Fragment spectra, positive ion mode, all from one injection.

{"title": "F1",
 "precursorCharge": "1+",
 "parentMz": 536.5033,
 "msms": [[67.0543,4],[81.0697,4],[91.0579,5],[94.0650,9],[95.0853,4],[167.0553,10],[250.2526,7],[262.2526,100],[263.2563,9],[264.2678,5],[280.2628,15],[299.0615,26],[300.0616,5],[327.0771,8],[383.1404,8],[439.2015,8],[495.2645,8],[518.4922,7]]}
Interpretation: Ion C34H66NO3+, likely [M+H]+ of C34H65NO3; structure open. Class: Fatty Acyls. Observed at 10.5 min.
Fragment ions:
- m/z 67.0543 C5H7+
- m/z 81.0697 C6H9+
- m/z 94.0650 C6H8N+
- m/z 95.0853 C7H11+
- m/z 250.2526 C17H32N+
- m/z 262.2526 C18H32N+
- m/z 264.2678 C18H34N+
- m/z 280.2628 C18H34NO+
- m/z 518.4922 C34H64NO2+ (H2O lost)

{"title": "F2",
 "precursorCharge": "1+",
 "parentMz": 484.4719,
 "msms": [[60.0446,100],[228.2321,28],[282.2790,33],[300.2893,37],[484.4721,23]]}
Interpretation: [M+H]+ of Cer 30:0;O2, C30H61NO3. Observed at 11.0 min.
Fragment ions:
- m/z 60.0446 C2H6NO+
- m/z 228.2321 C14H30NO+
- m/z 282.2790 C18H36NO+
- m/z 300.2893 C18H38NO2+
- m/z 484.4721 C30H62NO3+ (precursor)

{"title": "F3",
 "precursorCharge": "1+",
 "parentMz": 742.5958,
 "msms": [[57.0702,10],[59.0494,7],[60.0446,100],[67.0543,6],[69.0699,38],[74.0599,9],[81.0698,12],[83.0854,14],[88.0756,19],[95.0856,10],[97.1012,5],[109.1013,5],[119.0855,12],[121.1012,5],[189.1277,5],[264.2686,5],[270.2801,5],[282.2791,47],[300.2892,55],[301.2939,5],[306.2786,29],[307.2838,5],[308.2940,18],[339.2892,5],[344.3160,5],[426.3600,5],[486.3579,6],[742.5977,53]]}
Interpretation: Formula only (level 4): ion C46H80NO6+; adduct uncertain. Observed at 10.9 min.
Fragment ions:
- m/z 57.0702 C4H9+
- m/z 59.0494 C3H7O+
- m/z 60.0446 C2H6NO+
- m/z 67.0543 C5H7+
- m/z 69.0699 C5H9+
- m/z 74.0599 C3H8NO+
- m/z 81.0698 C6H9+
- m/z 83.0854 C6H11+
- m/z 88.0756 C4H10NO+
- m/z 95.0856 C7H11+
- m/z 97.1012 C7H13+
- m/z 109.1013 C8H13+
- m/z 119.0855 C9H11+
- m/z 189.1277 C13H17O+
- m/z 264.2686 C18H34N+
- m/z 282.2791 C18H36NO+
- m/z 300.2892 C18H38NO2+
- m/z 306.2786 C20H36NO+
- m/z 308.2940 C20H38NO+
- m/z 339.2892 C21H39O3+
- m/z 344.3160 C20H42NO3+
- m/z 486.3579 C30H48NO4+
- m/z 742.5977 C46H80NO6+ (precursor)

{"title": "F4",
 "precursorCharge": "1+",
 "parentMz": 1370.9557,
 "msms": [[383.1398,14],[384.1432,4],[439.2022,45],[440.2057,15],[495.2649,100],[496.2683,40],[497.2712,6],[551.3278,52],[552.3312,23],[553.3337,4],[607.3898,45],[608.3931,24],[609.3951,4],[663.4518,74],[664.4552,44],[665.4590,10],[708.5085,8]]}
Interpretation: Not annotated. Observed at 11.2 min.

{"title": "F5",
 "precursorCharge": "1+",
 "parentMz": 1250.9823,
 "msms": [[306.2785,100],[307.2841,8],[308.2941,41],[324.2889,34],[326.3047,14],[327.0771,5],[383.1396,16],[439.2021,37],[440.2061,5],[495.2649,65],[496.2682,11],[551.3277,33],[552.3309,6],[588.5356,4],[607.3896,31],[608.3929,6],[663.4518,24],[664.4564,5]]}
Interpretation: No confident match or formula. Observed at 11.4 min.

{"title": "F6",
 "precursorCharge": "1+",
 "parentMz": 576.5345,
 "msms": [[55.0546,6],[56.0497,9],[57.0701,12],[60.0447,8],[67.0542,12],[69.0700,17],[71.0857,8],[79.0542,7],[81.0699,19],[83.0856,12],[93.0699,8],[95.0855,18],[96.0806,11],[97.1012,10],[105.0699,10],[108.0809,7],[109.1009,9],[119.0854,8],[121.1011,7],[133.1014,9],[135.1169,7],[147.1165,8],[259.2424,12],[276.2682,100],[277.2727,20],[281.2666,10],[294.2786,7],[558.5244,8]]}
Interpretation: [M+H]+ of Cer 37:3;O2, C37H69NO3. Observed at 10.7 min.
Fragment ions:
- m/z 55.0546 C4H7+
- m/z 56.0497 C3H6N+
- m/z 57.0701 C4H9+
- m/z 60.0447 C2H6NO+
- m/z 67.0542 C5H7+
- m/z 69.0700 C5H9+
- m/z 71.0857 C5H11+
- m/z 79.0542 C6H7+
- m/z 81.0699 C6H9+
- m/z 83.0856 C6H11+
- m/z 93.0699 C7H9+
- m/z 95.0855 C7H11+
- m/z 96.0806 C6H10N+
- m/z 97.1012 C7H13+
- m/z 105.0699 C8H9+
- m/z 108.0809 C7H10N+
- m/z 109.1009 C8H13+
- m/z 119.0854 C9H11+
- m/z 133.1014 C10H13+
- m/z 135.1169 C10H15+
- m/z 147.1165 C11H15+
- m/z 259.2424 C19H31+
- m/z 276.2682 C19H34N+
- m/z 294.2786 C19H36NO+
- m/z 558.5244 C37H68NO2+ (H2O lost)

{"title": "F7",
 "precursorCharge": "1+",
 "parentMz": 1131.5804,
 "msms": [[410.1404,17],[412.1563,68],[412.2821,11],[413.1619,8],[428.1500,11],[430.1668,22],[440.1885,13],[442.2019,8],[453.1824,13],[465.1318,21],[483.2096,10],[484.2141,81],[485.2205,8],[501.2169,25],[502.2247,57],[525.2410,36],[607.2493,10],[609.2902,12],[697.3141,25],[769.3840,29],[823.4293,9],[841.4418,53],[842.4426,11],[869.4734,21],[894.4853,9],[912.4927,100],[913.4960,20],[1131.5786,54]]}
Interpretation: Not annotated. Observed at 10.9 min.

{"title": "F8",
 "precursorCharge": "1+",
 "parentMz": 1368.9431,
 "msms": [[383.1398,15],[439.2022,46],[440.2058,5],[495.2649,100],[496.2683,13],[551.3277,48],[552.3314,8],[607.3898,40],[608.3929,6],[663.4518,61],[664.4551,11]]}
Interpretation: Unknown. Observed at 11.2 min.

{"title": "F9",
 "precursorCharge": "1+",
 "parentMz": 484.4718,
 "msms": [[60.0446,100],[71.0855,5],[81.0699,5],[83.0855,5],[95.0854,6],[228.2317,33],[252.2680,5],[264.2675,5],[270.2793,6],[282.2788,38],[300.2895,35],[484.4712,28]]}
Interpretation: [M+H]+ of Cer 30:0;O2, C30H61NO3. Observed at 11.6 min.
Fragment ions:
- m/z 60.0446 C2H6NO+
- m/z 71.0855 C5H11+
- m/z 81.0699 C6H9+
- m/z 83.0855 C6H11+
- m/z 95.0854 C7H11+
- m/z 228.2317 C14H30NO+
- m/z 252.2680 C17H34N+
- m/z 264.2675 C18H34N+
- m/z 270.2793 C17H36NO+
- m/z 282.2788 C18H36NO+
- m/z 300.2895 C18H38NO2+
- m/z 484.4712 C30H62NO3+ (precursor)

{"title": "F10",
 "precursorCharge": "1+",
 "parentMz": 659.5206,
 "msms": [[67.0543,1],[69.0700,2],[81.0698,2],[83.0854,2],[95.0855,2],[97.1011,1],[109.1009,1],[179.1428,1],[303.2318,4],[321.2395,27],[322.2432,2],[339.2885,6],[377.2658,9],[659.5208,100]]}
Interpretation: Ion C39H72NaO6+, likely [M+Na]+ of C39H72O6; structure open. Observed at 11.0 min.
Fragment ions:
- m/z 67.0543 C5H7+
- m/z 69.0700 C5H9+
- m/z 81.0698 C6H9+
- m/z 83.0854 C6H11+
- m/z 95.0855 C7H11+
- m/z 97.1011 C7H13+
- m/z 109.1009 C8H13+
- m/z 179.1428 C12H19O+
- m/z 303.2318 C20H31O2+
- m/z 321.2395 C18H34NaO3+
- m/z 339.2885 C21H39O3+
- m/z 377.2658 C21H38NaO4+
- m/z 659.5208 C39H72NaO6+ (precursor)
Chance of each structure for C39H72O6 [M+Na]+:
- CCCCCCC(O)CC=CCCCCCCCC(=O)OCCCOC(=O)CCCCCCCC=CCC(O)CCCCCC 11%
- CCCCCCCCC1OC1CCCCCCCC(=O)OCC(C)OC(=O)CCCCCCCC1OC1CCCCCCCC 5%
- other 84%

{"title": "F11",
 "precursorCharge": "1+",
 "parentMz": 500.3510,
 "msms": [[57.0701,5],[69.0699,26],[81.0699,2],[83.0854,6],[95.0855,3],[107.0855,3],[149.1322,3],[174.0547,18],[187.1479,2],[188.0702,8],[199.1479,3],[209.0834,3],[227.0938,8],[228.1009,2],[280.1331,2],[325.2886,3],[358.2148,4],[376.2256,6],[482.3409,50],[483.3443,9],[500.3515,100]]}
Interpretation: Formula only (level 4): ion C34H46NO2+; adduct uncertain. Observed at 10.3 min.
Fragment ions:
- m/z 57.0701 C4H9+
- m/z 69.0699 C5H9+
- m/z 81.0699 C6H9+
- m/z 83.0854 C6H11+
- m/z 95.0855 C7H11+
- m/z 107.0855 C8H11+
- m/z 149.1322 C11H17+
- m/z 174.0547 C10H8NO2+
- m/z 187.1479 C14H19+
- m/z 188.0702 C11H10NO2+
- m/z 199.1479 C15H19+
- m/z 227.0938 C14H13NO2+•
- m/z 228.1009 C14H14NO2+
- m/z 280.1331 C18H18NO2+
- m/z 325.2886 C24H37+
- m/z 376.2256 C25H30NO2+
- m/z 482.3409 C34H44NO+ (H2O lost)
- m/z 500.3515 C34H46NO2+ (precursor)

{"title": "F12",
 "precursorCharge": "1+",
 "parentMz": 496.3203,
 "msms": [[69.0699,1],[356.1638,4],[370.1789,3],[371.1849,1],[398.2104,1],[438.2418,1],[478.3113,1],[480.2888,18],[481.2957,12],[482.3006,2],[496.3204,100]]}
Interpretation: Precursor ion composition C34H42NO2+; no structure assigned. Observed at 10.0 min.
Fragment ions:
- m/z 69.0699 C5H9+
- m/z 356.1638 C24H22NO2+
- m/z 370.1789 C25H24NO2+
- m/z 398.2104 C27H28NO2+ (C7H14 lost)
- m/z 438.2418 C30H32NO2+ (C4H10 lost)
- m/z 478.3113 C34H40NO+ (H2O lost)
- m/z 480.2888 C33H38NO2+ (CH4 lost)
- m/z 481.2957 C33H39NO2+•
- m/z 496.3204 C34H42NO2+ (precursor)

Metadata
Organism or sample type: Alternaria
Acquired on: Q Exactive
Study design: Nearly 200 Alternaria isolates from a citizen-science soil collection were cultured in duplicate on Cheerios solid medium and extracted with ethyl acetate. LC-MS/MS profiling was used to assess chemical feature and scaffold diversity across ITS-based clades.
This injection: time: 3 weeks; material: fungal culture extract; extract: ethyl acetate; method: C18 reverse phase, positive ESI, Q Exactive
Title: Chemical and Genetic Fungal Diversity
